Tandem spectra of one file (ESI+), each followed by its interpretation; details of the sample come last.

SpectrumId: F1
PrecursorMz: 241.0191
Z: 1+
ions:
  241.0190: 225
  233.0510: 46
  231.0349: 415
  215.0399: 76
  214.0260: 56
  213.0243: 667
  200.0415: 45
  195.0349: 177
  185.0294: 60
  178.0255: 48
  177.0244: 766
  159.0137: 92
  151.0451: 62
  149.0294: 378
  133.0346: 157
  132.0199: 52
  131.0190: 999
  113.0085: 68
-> No confident match or formula. tR 0.4 min.

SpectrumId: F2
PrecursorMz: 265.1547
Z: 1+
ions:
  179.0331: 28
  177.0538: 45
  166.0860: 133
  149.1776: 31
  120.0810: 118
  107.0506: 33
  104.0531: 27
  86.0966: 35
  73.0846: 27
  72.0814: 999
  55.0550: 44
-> Putatively Valylphenylalanine (C14H20N2O3, [M+H]+): O=C(O)C(Cc1ccccc1)NC(=O)C(N)C(C)C. Class: Organic acids and derivatives > Carboxylic acids and derivatives. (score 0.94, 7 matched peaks). tR 1.8 min.
Peak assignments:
m/z 166.0860 C9H12NO2+ (piece *NC(Cc1ccccc1)C(=O)O)
m/z 120.0810 C8H10N+ phenylalanine immonium
m/z 86.0966 C5H12N+
m/z 72.0814 C4H10N+ valine immonium
m/z 55.0550 C4H7+

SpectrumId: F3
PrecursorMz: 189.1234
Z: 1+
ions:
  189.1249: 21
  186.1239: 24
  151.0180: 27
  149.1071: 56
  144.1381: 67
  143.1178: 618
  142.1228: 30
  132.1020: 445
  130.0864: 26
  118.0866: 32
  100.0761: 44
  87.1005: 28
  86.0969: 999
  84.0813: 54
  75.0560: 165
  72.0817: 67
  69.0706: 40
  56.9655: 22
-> C8H16N2O3, seen as [M+H]+. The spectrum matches Gly-Ile, CCC(C)C(NC(=O)CN)C(=O)O (MSI level 2). Alternative with the same formula: Gly-Leu (CC(C)CC(NC(=O)CN)C(=O)O). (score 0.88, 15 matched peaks). tR 0.5 min.
Peak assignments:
m/z 189.1249 C8H17N2O3+ (precursor)
m/z 143.1178 C7H15N2O+ loss of CH2O2
m/z 132.1020 C6H14NO2+ loss of C2H3NO
m/z 130.0864 C6H12NO2+ loss of C2H5NO
m/z 118.0866 C5H12NO2+ loss of C3H5NO
m/z 86.0969 C5H12N+
m/z 84.0813 C5H10N+
m/z 75.0560 C2H7N2O+
m/z 72.0817 C4H10N+
m/z 69.0706 C5H9+

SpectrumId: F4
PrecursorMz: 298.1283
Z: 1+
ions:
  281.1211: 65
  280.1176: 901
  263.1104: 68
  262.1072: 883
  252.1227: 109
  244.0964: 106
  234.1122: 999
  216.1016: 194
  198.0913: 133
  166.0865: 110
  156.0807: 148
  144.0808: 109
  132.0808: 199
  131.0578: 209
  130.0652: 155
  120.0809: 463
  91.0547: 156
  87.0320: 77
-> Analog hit: a known compound | O=CC(NC(Cc1ccccc1)C(=O)O)C(O)C(O)C(O)CO | [M+H]+ | delta -30.0106 | -CH2O. Ion C14H20NO6+, neutral C14H19NO6. The link is tentative. tR 0.5 min.
Peak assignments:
m/z 280.1176 C14H18NO5+ loss of H2O
m/z 262.1072 C14H16NO4+ loss of 2 H2O
m/z 252.1227 C13H18NO4+ loss of CH2O2
m/z 244.0964 C14H14NO3+ loss of 3 H2O
m/z 234.1122 C13H16NO3+ loss of CH2O2 + H2O
m/z 216.1016 C13H14NO2+ loss of CH6O4
m/z 198.0913 C13H12NO+
m/z 166.0865 C9H12NO2+
m/z 156.0807 C11H10N+
m/z 144.0808 C10H10N+
m/z 132.0808 C9H10N+
m/z 130.0652 C9H8N+
m/z 120.0809 C8H10N+
m/z 91.0547 C7H7+

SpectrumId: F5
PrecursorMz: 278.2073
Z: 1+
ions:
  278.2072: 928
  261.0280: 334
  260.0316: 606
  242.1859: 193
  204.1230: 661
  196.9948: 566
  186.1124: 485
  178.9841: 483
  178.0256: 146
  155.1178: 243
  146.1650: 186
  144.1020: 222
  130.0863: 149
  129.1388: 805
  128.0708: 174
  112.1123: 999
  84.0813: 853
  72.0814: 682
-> Likely formula C12H27N3O4 ([M+H]+, ion C12H28N3O4+). tR 0.4 min.
Peak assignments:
m/z 278.2072 C12H28N3O4+ (precursor)
m/z 242.1859 C12H24N3O2+ loss of 2 H2O
m/z 204.1230 C9H18NO4+ loss of C3H10N2
m/z 186.1124 C9H16NO3+ loss of C3H12N2O
m/z 146.1650 C7H20N3+
m/z 144.1020 C7H14NO2+
m/z 130.0863 C6H12NO2+
m/z 129.1388 C7H17N2+
m/z 128.0708 C6H10NO2+
m/z 112.1123 C7H14N+
m/z 84.0813 C5H10N+
m/z 72.0814 C4H10N+

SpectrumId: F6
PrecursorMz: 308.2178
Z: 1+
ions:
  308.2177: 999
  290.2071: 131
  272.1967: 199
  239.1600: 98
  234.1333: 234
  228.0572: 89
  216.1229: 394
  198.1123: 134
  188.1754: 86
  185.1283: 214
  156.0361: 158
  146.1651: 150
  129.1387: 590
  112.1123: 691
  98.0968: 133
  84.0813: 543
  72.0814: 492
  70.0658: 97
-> Likely formula C13H29N3O5 ([M+H]+, ion C13H30N3O5+). Likely class: Organooxygen compounds. tR 0.3 min.
Peak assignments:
m/z 308.2177 C13H30N3O5+ (precursor)
m/z 290.2071 C13H28N3O4+ loss of H2O
m/z 272.1967 C13H26N3O3+ loss of 2 H2O
m/z 239.1600 C9H23N2O5+ loss of C4H7N
m/z 234.1333 C10H20NO5+ loss of C3H10N2
m/z 216.1229 C10H18NO4+ loss of C3H12N2O
m/z 198.1123 C10H16NO3+
m/z 188.1754 C9H22N3O+
m/z 146.1651 C7H20N3+
m/z 129.1387 C7H17N2+
m/z 112.1123 C7H14N+
m/z 98.0968 C6H12N+
m/z 84.0813 C5H10N+
m/z 72.0814 C4H10N+
m/z 70.0658 C4H8N+

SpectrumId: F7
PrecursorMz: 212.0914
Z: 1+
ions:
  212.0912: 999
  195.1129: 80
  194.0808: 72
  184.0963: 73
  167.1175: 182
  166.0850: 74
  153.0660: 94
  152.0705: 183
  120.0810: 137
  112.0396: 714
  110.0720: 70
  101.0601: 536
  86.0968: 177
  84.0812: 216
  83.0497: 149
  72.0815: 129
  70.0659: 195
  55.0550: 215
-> Likely formula C10H13NO4 ([M+H]+, ion C10H14NO4+). tR 0.5 min.
Peak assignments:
m/z 212.0912 C10H14NO4+ (precursor)
m/z 194.0808 C10H12NO3+ loss of H2O
m/z 184.0963 C9H14NO3+ loss of CO
m/z 152.0705 C8H10NO2+ loss of C2H4O2
m/z 120.0810 C8H10N+ loss of C2H4O4
m/z 112.0396 C5H6NO2+
m/z 101.0601 C5H9O2+
m/z 84.0812 C5H10N+
m/z 83.0497 C5H7O+
m/z 72.0815 C4H10N+
m/z 70.0659 C4H8N+
m/z 55.0550 C4H7+

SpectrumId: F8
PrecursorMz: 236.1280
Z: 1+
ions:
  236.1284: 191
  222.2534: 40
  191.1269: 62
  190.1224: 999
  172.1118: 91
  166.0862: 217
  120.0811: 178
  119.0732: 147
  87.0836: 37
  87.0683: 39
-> Likely formula C13H17NO3 ([M+H]+, ion C13H18NO3+). Likely class: Carboxylic acids and derivatives. tR 1.0 min.
Peak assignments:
m/z 236.1284 C13H18NO3+ (precursor)
m/z 190.1224 C12H16NO+ loss of CH2O2
m/z 172.1118 C12H14N+ loss of CH2O2 + H2O
m/z 166.0862 C9H12NO2+ loss of C4H6O
m/z 120.0811 C8H10N+
m/z 119.0732 C8H9N+•
Ranked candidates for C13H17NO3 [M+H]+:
17% CC(=O)C(C)NC(Cc1ccccc1)C(=O)O (in silico)
83% none of these

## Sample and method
Species: Rattus norvegicus
Acquired on: Q Exactive
Preparation in this study: Feces extracted in 50% methanol with bead homogenization, lyophilized, resuspended in 50% MeOH with sulfadimethoxine. Plasma extracted in 80% methanol. Vanquish UHPLC, Kinetex C18 column, Q Exactive, positive mode.
Extract: methanol-water methanol-water (1:1)
Method: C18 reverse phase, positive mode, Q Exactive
Material: feces
Latitude and longitude as deposited: 42.06 N, 87.67 W
Treatment: prebiotic diet (GOS and polydextrose)
Strain: Sprague Dawley
Time: time point 3
Sleep: sleep deprivation
Dataset: ONR Primary - Stool and Plasma
Keywords: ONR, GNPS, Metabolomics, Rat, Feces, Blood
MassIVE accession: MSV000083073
